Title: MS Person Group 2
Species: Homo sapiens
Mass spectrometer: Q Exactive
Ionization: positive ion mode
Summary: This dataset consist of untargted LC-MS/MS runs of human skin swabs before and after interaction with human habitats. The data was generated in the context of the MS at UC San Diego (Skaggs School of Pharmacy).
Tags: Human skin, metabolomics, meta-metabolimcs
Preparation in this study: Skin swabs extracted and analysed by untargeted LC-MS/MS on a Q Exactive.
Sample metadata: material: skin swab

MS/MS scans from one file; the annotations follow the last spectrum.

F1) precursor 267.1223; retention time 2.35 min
Big peaks: m/z 249.112 [C14H17O4+ loss of H2O]
Mid-size peaks: m/z 159.080 [C11H11O+] / 187.075 [C12H11O2+ loss of C2H8O3] / 250.115
Small peaks: m/z 99.044 / 109.065 / 129.070 [C10H9+] / 131.085 [C10H11+] / 143.085 / 145.065 / 157.065 / 160.084 / 161.096 [C11H13O+] / 171.080 / 173.060 / 188.079 / 189.091 [C12H13O2+ loss of C2H6O3] / 189.127 / 191.106 / 199.075 / 204.078 / 205.084 / 216.078 / 219.101 [C13H15O3+ loss of CH4O2] / 221.117 / 231.101 [C14H15O3+ loss of 2 H2O] / 231.138 / 249.147
F2) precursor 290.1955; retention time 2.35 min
Big peaks: m/z 76.040 [C2H6NO2+] / 95.086 [C7H11+] / 161.132 [C12H17+] / 179.143 [C12H19O+] / 254.175 [C14H24NO3+ loss of 2 H2O]
Mid-size peaks: m/z 81.070 [C6H9+] / 119.086 [C9H11+] / 133.101 [C10H13+] / 202.107 [C9H16NO4+ loss of C5H12O] / 272.185 [C14H26NO4+ loss of H2O]
Small peaks: m/z 85.065 [C5H9O+] / 93.070 [C7H9+] / 97.065 [C6H9O+] / 102.092 [C5H12NO+] / 105.070 [C8H9+] / 107.086 [C8H11+] / 111.081 [C7H11O+] / 121.101 / 123.044 [C7H7O2+] / 123.117 [C9H15+] / 135.117 [C10H15+] / 139.039 [C7H7O3+] / 143.094 / 162.136 / 180.146 / 193.138 / 208.170 [C13H22NO+ loss of CH6O4] / 255.178
F3) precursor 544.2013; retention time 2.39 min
Big peaks: m/z 167.070 [C9H11O3+] / 181.049 [C9H9O4+]
Small peaks: m/z 81.034 / 140.047 / 155.070 [C8H11O3+] / 168.074 / 182.053 / 199.060 [C9H11O5+] / 325.091 [C15H17O8+] / 343.102 [C15H19O9+]
F4) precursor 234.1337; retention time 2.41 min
Big peaks: m/z 217.107 [C10H17O5+ loss of NH3]
Mid-size peaks: m/z 111.044 [C6H7O2+] / 155.070 [C8H11O3+ loss of C2H9NO2] / 173.081 [C8H13O4+ loss of C2H7NO]
Small peaks: m/z 83.050 / 89.060 [C4H9O2+] / 101.060 [C5H9O2+] / 129.055 [C6H9O3+] / 156.074 / 174.084 / 175.112 / 199.096 [C10H15O4+ loss of H2O + NH3] / 218.110
F5) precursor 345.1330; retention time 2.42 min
Big peaks: m/z 211.075 [C14H11O2+]
Mid-size peaks: m/z 212.078 / 225.091 [C15H13O2+] / 263.106 [C18H15O2+ loss of CH6O4]
Small peaks: m/z 86.097 / 123.044 / 151.039 [C8H7O3+] / 181.049 / 223.075 / 226.094 / 245.096 [C18H13O+] / 249.091 [C17H13O2+ loss of C2H8O4] / 253.086 [C16H13O3+ loss of C3H8O3] / 264.110 / 267.101 / 273.090 [C19H13O2+ loss of H8O4] / 274.094 / 291.101 [C19H15O3+ loss of 3 H2O] / 292.104 / 309.111 [C19H17O4+ loss of 2 H2O] / 310.115
F6) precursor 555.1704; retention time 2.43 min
Big peaks: m/z 181.049 [C9H9O4+]
Small peaks: m/z 81.034 / 125.060 / 140.047 / 151.039 [C8H7O3+] / 155.070 [C8H11O3+] / 182.053 / 199.060 [C9H11O5+] / 213.079 / 255.086 / 325.091 [C15H17O8+] / 343.109
F7) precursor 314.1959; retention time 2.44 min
Big peaks: m/z 76.040 [C2H6NO2+] / 95.086 [C7H11+] / 221.153 [C14H21O2+ loss of C2H7NO3] / 239.164 [C14H23O3+ loss of C2H5NO2]
Mid-size peaks: m/z 81.070 [C6H9+] / 85.065 [C5H9O+] / 93.070 [C7H9+] / 95.050 [C6H7O+] / 99.044 [C5H7O2+] / 105.070 [C8H9+] / 107.086 [C8H11+] / 109.065 [C7H9O+] / 109.101 [C8H13+] / 111.081 [C7H11O+] / 119.086 [C9H11+] / 121.101 / 123.081 / 145.101 [C11H13+] / 161.132 [C12H17+] / 163.112 [C11H15O+] / 175.148 [C13H19+] / 185.132 [C14H17+] / 187.148 [C14H19+] / 203.143 [C14H19O+] / 205.159 [C14H21O+] / 223.169 [C14H23O2+ loss of C2H5NO3] / 296.185 [C16H26NO4+ loss of H2O] / 298.201
F8) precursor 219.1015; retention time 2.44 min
Big peaks: m/z 189.091 [C12H13O2+ loss of CH2O] / 219.101 [precursor]
Mid-size peaks: m/z 131.086 [C10H11+ loss of C3H4O3] / 159.080 [C11H11O+ loss of C2H4O2] / 174.068 [C11H10O2+•] / 201.091 [C13H13O2+ loss of H2O]
Small peaks: m/z 129.070 [C10H9+ loss of C3H6O3] / 131.049 / 132.089 / 137.060 [C8H9O2+ loss of C5H6O] / 141.070 [C11H9+ loss of C2H6O3] / 144.057 / 145.065 / 157.065 [C11H9O+ loss of C2H6O2] / 158.072 / 160.052 / 160.084 / 161.096 [C11H13O+ loss of C2H2O2] / 163.075 / 169.064 [C12H9O+ loss of CH6O2] / 170.072 / 175.074 / 186.067 / 187.073 / 188.083 / 190.094 / 191.107 [C12H15O2+ loss of CO] / 202.094
F9) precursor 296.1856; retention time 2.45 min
Big peaks: m/z 76.040 [C2H6NO2+] / 119.086 [C9H11+] / 123.081 / 211.075 / 221.153 [C14H21O2+ loss of C2H5NO2] / 279.137 / 296.186 [precursor]
Mid-size peaks: m/z 81.070 [C6H9+] / 83.050 [C5H7O+] / 93.070 [C7H9+] / 95.050 [C6H7O+] / 95.086 [C7H11+] / 97.065 [C6H9O+] / 105.070 [C8H9+] / 107.086 [C8H11+] / 109.065 [C7H9O+] / 111.081 [C7H11O+] / 121.101 / 125.060 [C7H9O2+] / 125.096 / 133.101 [C10H13+] / 137.096 [C9H13O+] / 161.132 [C12H17+] / 175.150 / 185.132 [C14H17+] / 203.143 [C14H19O+ loss of C2H7NO3] / 237.091 / 239.164 [C14H23O3+ loss of C2H3NO]
F10) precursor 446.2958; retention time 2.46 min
Big peaks: m/z 89.060 [C4H9O2+] / 103.076 [C5H11O2+] / 133.086 [C6H13O3+]
Mid-size peaks: m/z 147.101 [C7H15O3+] / 177.112 [C8H17O4+] / 429.269 [C19H41O10+ loss of NH3]
Small peaks: m/z 87.045 [C4H7O2+] / 90.063 / 95.050 [C6H7O+] / 99.044 / 104.079 / 109.065 / 117.091 / 123.044 / 123.081 / 131.070 / 134.089 / 148.105 / 151.039 / 153.091 / 181.049 [C9H9O4+] / 209.117 / 219.102 / 221.137 / 430.273 / 446.299 [precursor]
F11) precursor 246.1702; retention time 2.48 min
Big peaks: m/z 211.133 [C12H19O3+ loss of H2O + NH3]
Mid-size peaks: m/z 95.086 [C7H11+] / 125.060 [C7H9O2+] / 193.122 [C12H17O2+ loss of 2 H2O + NH3] / 212.136
Small peaks: m/z 81.070 / 93.070 / 99.044 / 105.070 / 107.086 / 109.065 / 113.060 / 121.065 [C8H9O+] / 121.101 / 123.081 / 124.087 / 125.096 / 133.101 / 141.091 / 147.117 [C11H15+ loss of CH9NO4] / 151.112 / 165.127 [C11H17O+ loss of CH7NO3] / 175.112 [C12H15O+ loss of H9NO3] / 183.138 [C11H19O2+ loss of CH5NO2] / 187.112 / 189.091 / 194.125 / 246.170 [precursor]
F12) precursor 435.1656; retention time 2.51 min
Big peaks: m/z 167.070 [C9H11O3+] / 181.049 [C9H9O4+] / 233.081 [C13H13O4+]
Mid-size peaks: m/z 107.049 [C7H7O+] / 417.154 [C22H25O8+ loss of H2O]
Small peaks: m/z 137.060 [C8H9O2+] / 145.065 [C10H9O+] / 161.060 [C10H9O2+] / 168.074 / 173.059 [C11H9O2+] / 182.053 / 187.075 [C12H11O2+] / 189.054 [C11H9O3+] / 201.054 [C12H9O3+] / 205.086 [C12H13O3+] / 218.057 / 219.101 / 221.081 [C12H13O4+] / 234.084 / 235.097 [C13H15O4+] / 245.080 [C14H13O4+] / 251.090 / 263.091 [C14H15O5+] / 355.117 [C20H19O6+ loss of C2H8O3] / 367.117 [C21H19O6+ loss of CH8O3] / 387.144 [C21H23O7+ loss of CH4O2] / 399.143 [C22H23O7+ loss of 2 H2O] / 418.157
F13) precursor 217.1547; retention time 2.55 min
Big peaks: m/z 85.040 [C3H5N2O+] / 142.123 [C8H16NO+ loss of C2H5NO2] / 217.155 [precursor]
Mid-size peaks: m/z 87.056 [C3H7N2O+] / 99.081 [C6H11O+] / 114.128 [C7H16N+] / 157.122 [C9H17O2+ loss of CH4N2O]
Small peaks: m/z 79.055 [C6H7+] / 81.070 [C6H9+] / 83.050 [C5H7O+] / 83.086 [C6H11+] / 95.086 [C7H11+] / 97.102 [C7H13+] / 103.050 [C3H7N2O2+] / 107.086 [C8H11+] / 115.131 / 117.066 [C4H9N2O2+] / 124.112 [C8H14N+ loss of C2H7NO3] / 125.096 / 129.127 [C8H17O+ loss of C2H4N2O2] / 143.126 / 158.125 / 159.080 / 168.102 [C9H14NO2+ loss of CH7NO] / 174.068 / 185.128 [C9H17N2O2+ loss of CH4O] / 189.091 / 201.091
F14) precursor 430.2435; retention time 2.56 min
Big peaks: m/z 202.107 [C9H16NO4+] / 230.139 [C11H20NO4+] / 430.243 [precursor]
Mid-size peaks: m/z 123.117 [C9H15+] / 127.039 [C6H7O3+] / 145.049 [C6H9O4+] / 173.081 [C8H13O4+]
Small peaks: m/z 81.070 [C6H9+] / 84.081 [C5H10N+] / 85.029 [C4H5O2+] / 89.060 / 91.055 [C7H7+] / 95.086 / 99.044 [C5H7O2+] / 101.024 [C4H5O3+] / 102.092 [C5H12NO+] / 103.039 [C4H7O3+] / 124.120 / 129.055 [C6H9O3+] / 151.039 [C8H7O3+] / 162.076 / 163.060 [C6H11O5+] / 174.084 / 190.107 [C8H16NO4+] / 203.111 / 228.123 / 231.142 / 256.154 [C13H22NO4+]
F15) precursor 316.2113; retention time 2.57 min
Big peaks: m/z 76.040 [C2H6NO2+] / 89.060 [C4H9O2+] / 223.169 [C14H23O2+ loss of C2H7NO3]
Mid-size peaks: m/z 80.055 / 81.070 [C6H9+] / 93.070 [C7H9+] / 95.050 [C6H7O+] / 95.086 [C7H11+] / 97.065 [C6H9O+] / 99.044 [C5H7O2+] / 102.068 / 102.092 [C5H12NO+] / 107.086 [C8H11+] / 109.065 [C7H9O+] / 109.102 [C8H13+] / 121.101 / 125.096 / 133.086 [C6H13O3+] / 137.060 [C8H9O2+] / 151.075 [C9H11O2+] / 187.148 [C14H19+] / 205.159 [C14H21O+] / 252.200 / 265.143 / 270.206 [C15H28NO3+ loss of CH2O2] / 281.143 / 298.201 [C16H28NO4+ loss of H2O] / 316.211 [precursor]
F16) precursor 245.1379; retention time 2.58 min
Big peaks: m/z 97.102 [C7H13+] / 125.096 / 189.112 [C9H17O4+ loss of C3H4O] / 245.138 [precursor]
Mid-size peaks: m/z 83.086 [C6H11+] / 107.086 [C8H11+] / 171.101 [C9H15O3+ loss of C3H6O2] / 227.127 [C12H19O4+ loss of H2O]
Small peaks: m/z 76.040 / 79.055 [C6H7+] / 81.070 [C6H9+] / 93.070 [C7H9+] / 95.086 / 98.105 / 109.101 [C8H13+] / 111.081 / 123.081 / 126.100 / 133.101 [C10H13+] / 135.080 / 143.107 [C8H15O2+] / 151.112 [C10H15O+ loss of C2H6O4] / 153.091 [C9H13O2+ loss of C3H8O3] / 183.102 [C10H15O3+ loss of C2H6O2] / 190.115 / 193.122 / 211.132 / 228.131
F17) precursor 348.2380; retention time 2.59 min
Big peaks: m/z 76.040 [C2H6NO2+] / 95.086 [C7H11+] / 237.185 [C15H25O2+] / 312.217 [C17H30NO4+ loss of 2 H2O]
Mid-size peaks: m/z 81.070 [C6H9+] / 93.070 [C7H9+] / 107.086 [C8H11+] / 109.101 [C8H13+] / 119.086 [C9H11+] / 121.101 / 135.117 [C10H15+] / 145.101 [C11H13+] / 181.049 [C9H9O4+] / 201.164 [C15H21+] / 209.117 / 215.127 [C11H19O4+] / 219.174 [C15H23O+] / 238.188 / 266.211 [C16H28NO2+ loss of CH6O4] / 294.206 [C17H28NO3+ loss of 3 H2O] / 313.222
Small peaks: m/z 85.065 [C5H9O+] / 99.044 [C5H7O2+] / 111.081 [C7H11O+] / 125.096 / 131.086 [C10H11+] / 177.055 [C10H9O3+] / 203.091 [C9H15O5+]
F18) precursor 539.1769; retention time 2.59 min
Big peaks: m/z 181.049 [C9H9O4+]
Mid-size peaks: m/z 219.101 [C13H15O3+]
Small peaks: m/z 81.034 / 85.029 / 125.060 [C7H9O2+] / 140.047 / 151.039 [C8H7O3+] / 155.070 [C8H11O3+] / 163.075 / 167.070 / 179.070 / 182.053 / 189.091 [C12H13O2+] / 193.086 / 197.081 [C10H13O4+] / 199.060 [C9H11O5+] / 220.105 / 325.091 [C15H17O8+] / 343.103
F19) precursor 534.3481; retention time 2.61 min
Big peaks: m/z 89.060 [C4H9O2+] / 103.076 [C5H11O2+] / 133.086 [C6H13O3+]
Mid-size peaks: m/z 147.102 [C7H15O3+] / 177.112 [C8H17O4+]
Small peaks: m/z 87.045 [C4H7O2+] / 90.063 / 104.079 / 109.101 [C8H13+] / 117.091 [C6H13O2+] / 119.086 / 131.070 / 133.101 [C10H13+] / 134.089 / 134.105 / 135.117 [C10H15+] / 137.096 [C9H13O+] / 148.105 / 175.148 [C13H19+] / 181.049 [C9H9O4+] / 191.143 [C13H19O+] / 193.159 [C13H21O+] / 211.169 [C13H23O2+] / 221.138 / 267.156 / 291.120 / 517.321 [C23H49O12+ loss of NH3] / 534.349 [precursor]
F20) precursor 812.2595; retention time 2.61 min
Big peaks: m/z 181.049 [C9H9O4+]
Mid-size peaks: m/z 151.039 [C8H7O3+]
Small peaks: m/z 81.034 / 152.042 / 155.070 / 169.049 / 182.053 / 199.060 [C9H11O5+] / 295.081 [C14H15O7+] / 313.091 / 325.091 [C15H17O8+] / 343.102 [C15H19O9+]
F21) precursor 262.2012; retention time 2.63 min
Big peaks: m/z 209.153 [C13H21O2+ loss of 2 H2O + NH3] / 218.154 / 227.164 [C13H23O3+ loss of H2O + NH3]
Mid-size peaks: m/z 85.065 [C5H9O+] / 99.044 [C5H7O2+] / 123.081 / 125.096 / 151.112 [C10H15O+] / 191.143 [C13H19O+ loss of H9NO3] / 210.157
Small peaks: m/z 81.070 [C6H9+] / 93.070 [C7H9+] / 97.102 [C7H13+] / 99.081 [C6H11O+] / 107.086 [C8H11+] / 109.065 [C7H9O+] / 109.101 [C8H13+] / 120.081 / 121.101 / 127.112 [C8H15O+] / 133.101 [C10H13+] / 135.080 / 153.091 / 173.132 [C13H17+ loss of H11NO4] / 189.112 [C9H17O4+ loss of C4H11N] / 227.128 / 228.168 / 245.138
F22) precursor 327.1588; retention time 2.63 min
Big peaks: m/z 137.060 [C8H9O2+] / 163.075 [C10H11O2+]
Mid-size peaks: m/z 133.065 [C9H9O+] / 151.075 [C9H11O2+]
Small peaks: m/z 103.055 [C8H7+] / 105.070 / 107.049 / 109.065 / 121.065 [C8H9O+] / 131.049 [C9H7O+] / 134.068 / 135.080 / 138.063 / 145.065 [C10H9O+] / 147.080 / 149.060 / 157.065 / 164.079 / 175.075 / 177.091 / 189.091 / 203.107 / 235.112 / 263.106 [C18H15O2+ loss of C2H8O2] / 295.132 [C19H19O3+ loss of CH4O] / 296.136 / 327.158 [precursor]

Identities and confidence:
F1 (267.1223): Likely formula C14H18O5 ([M+H]+, ion C14H19O5+).
F2 (290.1955): Likely formula C14H27NO5 ([M+H]+, ion C14H28NO5+). Likely class: Carboxylic acids and derivatives. Confidence 0.99.
F3 (544.2013): Likely formula C24H30O13 ([M+NH4]+, ion C24H34NO13+). Likely class: Tannins.
Ranked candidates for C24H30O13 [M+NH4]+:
COc1cc(C(=O)OCC2OC(Oc3c(OC)cc(CO)cc3OC)C(O)C(O)C2O)cc(OC)c1O (in silico) (18%)
COc1cc(COC2OC(COC(=O)c3cc(OC)c(O)c(OC)c3)C(O)C(O)C2O)cc(OC)c1O (in silico) (3%)
something else (79%)
F4 (234.1337): Composition C10H20NO5+; not identified further. Confidence 1.00.
F5 (345.1330): Composition C19H21O6+; not identified further.
F6 (555.1704): Likely formula C25H30O14 ([M+H]+, ion C25H31O14+). Likely class: Tannins.
F7 (314.1959): Composition C16H28NO5+; not identified further. Confidence 0.97.
F8 (219.1015): Composition C13H15O3+; not identified further. Confidence 1.00.
F9 (296.1856): Best ion formula, uncertain: C16H26NO4+. Confidence 0.76. Co-elutes with F7, which gives this ion as a fragment: possibly formed in the source.
F10 (446.2958): Likely formula C19H40O10 ([M+NH4]+, ion C19H44NO10+). Likely class: Organooxygen compounds.
Ranked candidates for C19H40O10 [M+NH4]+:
nonaethylene glycol monomethyl ether, COCCOCCOCCOCCOCCOCCOCCOCCOCCO (50%)
something else (50%)
F11 (246.1702): Likely formula C12H20O4 ([M+NH4]+, ion C12H24NO4+). Confidence 0.98.
F12 (435.1656): Likely formula C22H26O9 ([M+H]+, ion C22H27O9+). Likely class: Furanoid lignans. Confidence 0.99.
Ranked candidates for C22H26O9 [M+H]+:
Ciwujiatone, COc1cc(C(=O)C2COC(c3cc(OC)c(O)c(OC)c3)C2CO)cc(OC)c1O (45%)
COc1cc(C2OCC3C2COC3(O)c2cc(OC)c(O)c(OC)c2)cc(OC)c1O (in silico) (3%)
something else (52%)
F13 (217.1547): Best ion formula, uncertain: C10H21N2O3+.
F14 (430.2435): Likely formula C21H35NO8 ([M+H]+, ion C21H36NO8+).
Ranked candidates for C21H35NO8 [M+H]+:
CCOC(=O)CCC(=O)OCCN1C(C)(C)CC(OC(=O)CCC(=O)O)CC1(C)C (in silico) (20%)
something else (80%)
F15 (316.2113): Likely formula C16H29NO5 ([M+H]+, ion C16H30NO5+). Likely class: Carboxylic acids and derivatives.
F16 (245.1379): Composition C12H21O5+; not identified further. Confidence 0.99.
F17 (348.2380): Likely formula C17H33NO6 ([M+H]+, ion C17H34NO6+).
F18 (539.1769): Likely formula C25H30O13 ([M+H]+, ion C25H31O13+). Likely class: Tannins. Confidence 0.99.
Ranked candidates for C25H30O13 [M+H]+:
COc1cc(C(=O)CCO)ccc1OC1OC(COC(=O)c2cc(OC)c(O)c(OC)c2)C(O)C(O)C1O (in silico) (9%)
COc1cc(C(=O)CCOC2OC(COC(=O)c3cc(OC)c(O)c(OC)c3)C(O)C(O)C2O)ccc1O (in silico) (3%)
something else (88%)
F19 (534.3481): Likely formula C23H48O12 ([M+NH4]+, ion C23H52NO12+). Likely class: Organooxygen compounds. Confidence 1.00.
Ranked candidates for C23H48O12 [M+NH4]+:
COCCOCCOCCOCCOCCOCCOCCOCCOCCOCCOCCO (47%)
something else (53%)
F20 (812.2595): Likely formula C36H42O20 ([M+NH4]+, ion C36H46NO20+). Likely class: Tannins. Confidence 0.99.
Ranked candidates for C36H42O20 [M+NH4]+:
COc1cc(OC2OC(COC(=O)c3ccc(OC4OC(COC(=O)c5cc(OC)c(O)c(OC)c5)C(O)C(O)C4O)c(OC)c3)C(O)C(O)C2O)ccc1O (16%)
COc1cc(O)ccc1OC1OC(COC(=O)c2ccc(OC3OC(COC(=O)c4cc(OC)c(O)c(OC)c4)C(O)C(O)C3O)c(OC)c2)C(O)C(O)C1O (6%)
COc1cc(C(=O)OCC2OC(Oc3ccc(OC4OC(COC(=O)c5cc(OC)c(O)c(OC)c5)C(O)C(O)C4O)cc3OC)C(O)C(O)C2O)ccc1O (5%)
something else (73%)
F21 (262.2012): Likely formula C13H24O4 ([M+NH4]+, ion C13H28NO4+).
F22 (327.1588): Composition C20H23O4+; not identified further. Confidence 1.00.
